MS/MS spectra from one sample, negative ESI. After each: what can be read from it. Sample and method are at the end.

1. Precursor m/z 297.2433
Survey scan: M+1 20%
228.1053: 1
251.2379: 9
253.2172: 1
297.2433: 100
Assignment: Ion formula C18H33O3-; adduct and structure open. Possibly formed in the source. tR 178 s. Collision energy 25.
Annotated peaks: 297.2433 = precursor; 253.2172 = C16H29O2- (C2H4O lost); 251.2379 = C17H31O- (CH2O2 lost)

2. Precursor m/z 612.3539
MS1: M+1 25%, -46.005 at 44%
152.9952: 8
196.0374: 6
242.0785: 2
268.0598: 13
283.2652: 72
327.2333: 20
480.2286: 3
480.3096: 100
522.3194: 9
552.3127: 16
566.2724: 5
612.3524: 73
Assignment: No confident match or formula. tR 176 s. Collision energy 25.

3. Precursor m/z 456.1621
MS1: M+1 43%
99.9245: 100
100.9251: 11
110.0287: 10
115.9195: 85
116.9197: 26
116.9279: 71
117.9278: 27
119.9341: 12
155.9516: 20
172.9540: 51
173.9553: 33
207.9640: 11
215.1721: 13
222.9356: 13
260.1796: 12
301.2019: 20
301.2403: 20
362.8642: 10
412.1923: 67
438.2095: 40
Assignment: Not annotated. tR 178 s. Collision energy 25.

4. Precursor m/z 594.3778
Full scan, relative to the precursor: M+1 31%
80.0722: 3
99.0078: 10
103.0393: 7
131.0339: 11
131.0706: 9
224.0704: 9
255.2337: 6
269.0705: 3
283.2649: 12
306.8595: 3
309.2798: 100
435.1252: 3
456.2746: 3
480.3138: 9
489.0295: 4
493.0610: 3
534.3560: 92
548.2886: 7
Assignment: Lipid: LPC 20:1 (C28H56NO7P, [M+HCOO]-). tR 175 s. Collision energy 25.
Annotated peaks: 534.3560 = C27H53NO7P- (C2H4O2 lost); 309.2798 = C20H37O2-; 283.2649 = C18H35O2-; 255.2337 = C16H31O2-; 131.0706 = C6H11O3-; 131.0339 = C5H7O4-; 103.0393 = C4H7O3-; 99.0078 = C4H3O3-

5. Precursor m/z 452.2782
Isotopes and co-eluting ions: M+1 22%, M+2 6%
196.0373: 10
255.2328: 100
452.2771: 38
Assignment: LPE 16:0, C21H44NO7P, [M-H]-; lysophosphatidylethanolamine by its class-specific fragments. The spectrum gives chain length, not branching or attachment site. tR 174 s. Collision energy 25.
Annotated peaks: 452.2771 = precursor; 255.2328 = C16H31O2-; 196.0373 = C5H11NO5P-

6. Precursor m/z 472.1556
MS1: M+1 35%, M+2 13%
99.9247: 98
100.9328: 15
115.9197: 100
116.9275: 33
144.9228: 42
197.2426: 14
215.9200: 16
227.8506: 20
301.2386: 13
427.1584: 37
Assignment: No annotation. tR 180 s. Collision energy 25.

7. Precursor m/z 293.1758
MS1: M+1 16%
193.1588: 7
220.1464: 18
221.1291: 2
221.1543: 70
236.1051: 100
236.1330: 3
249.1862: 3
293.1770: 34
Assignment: C17H25O4-; most likely C17H26O4 as [M-H]-. No structure assigned. tR 166 s. Collision energy 25.
Candidates for C17H26O4 [M-H]-, with the chance of each: CC(C)(C)C1=CC(O)(CCC(=O)O)C=C(C(C)(C)C)C1=O (37%); CCOC(=O)C1=CC(O)(C(C)(C)C)C(=O)C(C(C)(C)C)=C1 (4%); (3,5-ditert-butyl-4-hydroxyphenyl) 3-hydroxypropanoate, CC(C)(C)c1cc(OC(=O)CCO)cc(C(C)(C)C)c1O (4%); something else (55%)
Annotated peaks: 293.1770 = precursor; 236.1051 = C13H16O4-•; 221.1543 = C14H21O2- (C3H4O2 lost); 220.1464 = C14H20O2-•; 193.1588 = C13H21O-

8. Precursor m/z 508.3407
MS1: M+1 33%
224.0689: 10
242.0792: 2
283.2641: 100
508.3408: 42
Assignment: C25H51NO7P-; most likely C25H52NO7P as [M-H]-. No structure assigned. Class: Glycerophospholipids. tR 174 s. Collision energy 25.
Candidates for C25H52NO7P [M-H]-, with the chance of each: CCCCCCCCCCCCCCCCCC(=O)OCC(O)COP(=O)(O)OCCN(C)C (47%); something else (53%)
Annotated peaks: 508.3408 = precursor; 283.2641 = C18H35O2-; 224.0689 = C7H15NO5P-

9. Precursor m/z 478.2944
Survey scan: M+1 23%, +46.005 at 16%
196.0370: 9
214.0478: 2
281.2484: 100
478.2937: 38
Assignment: LPE 18:1, C23H46NO7P, [M-H]-; lysophosphatidylethanolamine by its class-specific fragments. tR 177 s. Collision energy 25.
Annotated peaks: 478.2937 = precursor; 281.2484 = C18H33O2-; 196.0370 = C5H11NO5P-

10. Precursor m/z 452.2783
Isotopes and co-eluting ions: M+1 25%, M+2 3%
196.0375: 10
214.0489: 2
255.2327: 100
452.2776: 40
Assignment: LPE 16:0, C21H44NO7P, [M-H]-; lysophosphatidylethanolamine by its class-specific fragments. tR 167 s. Collision energy 25.
Annotated peaks: 452.2776 = precursor; 255.2327 = C16H31O2-; 196.0375 = C5H11NO5P-

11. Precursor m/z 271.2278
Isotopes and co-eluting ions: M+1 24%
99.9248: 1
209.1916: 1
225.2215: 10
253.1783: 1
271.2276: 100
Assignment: Ion formula C16H31O3-; adduct and structure open. Class: Fatty Acyls. tR 176 s. Collision energy 25.
Annotated peaks: 271.2276 = precursor; 225.2215 = C15H29O- (CH2O2 lost); 209.1916 = C14H25O- (C2H6O2 lost)

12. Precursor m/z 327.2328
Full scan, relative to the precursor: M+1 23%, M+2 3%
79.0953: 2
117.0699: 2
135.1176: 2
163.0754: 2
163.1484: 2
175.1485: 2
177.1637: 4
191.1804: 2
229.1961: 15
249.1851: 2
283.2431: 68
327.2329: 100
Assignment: Ion formula C22H31O2-; adduct and structure open. tR 172 s. Collision energy 25.
Annotated peaks: 327.2329 = precursor; 283.2431 = C21H31- (CO2 lost); 229.1961 = C17H25- (C5H6O2 lost)

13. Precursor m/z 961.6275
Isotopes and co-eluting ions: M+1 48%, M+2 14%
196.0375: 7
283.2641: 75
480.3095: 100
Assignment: Ion formula C46H95N2O14P2-; adduct and structure open. tR 180 s. Collision energy 25.
Annotated peaks: 480.3095 = C23H47NO7P-; 283.2641 = C18H35O2-; 196.0375 = C5H11NO5P-

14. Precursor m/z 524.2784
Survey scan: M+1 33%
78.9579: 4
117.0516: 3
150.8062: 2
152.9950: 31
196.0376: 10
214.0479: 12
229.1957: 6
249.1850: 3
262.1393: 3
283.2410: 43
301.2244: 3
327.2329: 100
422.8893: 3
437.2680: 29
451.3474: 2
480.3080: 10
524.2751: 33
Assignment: Fragments are those of a lysophosphatidylethanolamine. Mass fits LPE 22:6, C27H44NO7P, as [M-H]-. tR 177 s. Collision energy 25.
Annotated peaks: 524.2751 = precursor; 327.2329 = C22H31O2-; 229.1957 = C17H25-; 214.0479 = C5H13NO6P-; 196.0376 = C5H11NO5P-; 152.9950 = C3H6O5P-

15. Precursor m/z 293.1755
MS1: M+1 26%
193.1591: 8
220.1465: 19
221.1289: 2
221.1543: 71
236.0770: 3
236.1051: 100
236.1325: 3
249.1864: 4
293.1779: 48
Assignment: C17H25O4-; most likely C17H26O4 as [M-H]-. No structure assigned. tR 173 s. Collision energy 25.
Candidates for C17H26O4 [M-H]-, with the chance of each: CC(C)(C)C1=CC(O)(CCC(=O)O)C=C(C(C)(C)C)C1=O (36%); CCOC(=O)C1=CC(O)(C(C)(C)C)C(=O)C(C(C)(C)C)=C1 (4%); (3,5-ditert-butyl-4-hydroxyphenyl) 3-hydroxypropanoate, CC(C)(C)c1cc(OC(=O)CCO)cc(C(C)(C)C)c1O (4%); something else (56%)
Annotated peaks: 293.1779 = precursor; 236.1051 = C13H16O4-•; 221.1543 = C14H21O2- (C3H4O2 lost); 220.1465 = C14H20O2-•; 193.1591 = C13H21O-

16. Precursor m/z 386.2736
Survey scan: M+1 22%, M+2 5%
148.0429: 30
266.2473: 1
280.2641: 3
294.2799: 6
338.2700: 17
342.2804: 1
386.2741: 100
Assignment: Met-C16:0, CCCCCCCCCCCCCCCC(=O)NC(CCSC)C(=O)O or a close isomer (C21H41NO3S, [M-H]-). Class: Carboxylic acids and derivatives. tR 179 s. Collision energy 25.
Candidates for C21H41NO3S [M-H]-, with the chance of each: Met-C16:0, CCCCCCCCCCCCCCCC(=O)NC(CCSC)C(=O)O (94%); something else (6%)
Annotated peaks: 386.2741 = precursor; 338.2700 = C20H36NO3- (CH4S lost); 294.2799 = C19H36NO- (C2H4O2S lost); 280.2641 = C18H34NO-; 148.0429 = C5H10NO2S-

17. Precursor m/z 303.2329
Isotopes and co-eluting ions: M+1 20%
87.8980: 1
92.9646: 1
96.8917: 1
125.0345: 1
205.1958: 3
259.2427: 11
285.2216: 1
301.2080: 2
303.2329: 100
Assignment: Ion formula C20H31O2-; adduct and structure open. Class: Fatty Acyls. Possibly formed in the source. tR 179 s. Collision energy 25.
Annotated peaks: 303.2329 = precursor; 285.2216 = C20H29O- (H2O lost); 259.2427 = C19H31- (CO2 lost); 205.1958 = C15H25- (C5H6O2 lost)

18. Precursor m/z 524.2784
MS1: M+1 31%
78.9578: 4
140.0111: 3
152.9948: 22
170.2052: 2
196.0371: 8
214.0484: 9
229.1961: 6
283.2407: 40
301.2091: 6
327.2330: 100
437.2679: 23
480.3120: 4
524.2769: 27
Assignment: Fragments are those of a lysophosphatidylethanolamine. Mass fits LPE 22:6, C27H44NO7P, as [M-H]-. tR 170 s. Collision energy 25.
Annotated peaks: 524.2769 = precursor; 327.2330 = C22H31O2-; 229.1961 = C17H25-; 214.0484 = C5H13NO6P-; 196.0371 = C5H11NO5P-; 152.9948 = C3H6O5P-

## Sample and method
Sample origin: Mus musculus
Acquired on: Thermo Q Exactive Plus Orbitrap
Study design: Hepatic lipidomics in mice tests how overexpressed LBP (LBP knock-in) changes liver lipid composition on normal or 16-week high-fat diet. A second set compares wild-type mice after 24 h fasting with and without 3 h N-acetylcysteine treatment.
Preparation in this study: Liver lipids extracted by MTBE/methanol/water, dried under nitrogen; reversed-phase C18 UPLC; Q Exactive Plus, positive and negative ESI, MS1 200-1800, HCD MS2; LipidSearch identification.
Run details: method: negative mode, reversed phase C18; treatment: 24 h fasting, no NAC; genotype: wild type; material: liver
Study: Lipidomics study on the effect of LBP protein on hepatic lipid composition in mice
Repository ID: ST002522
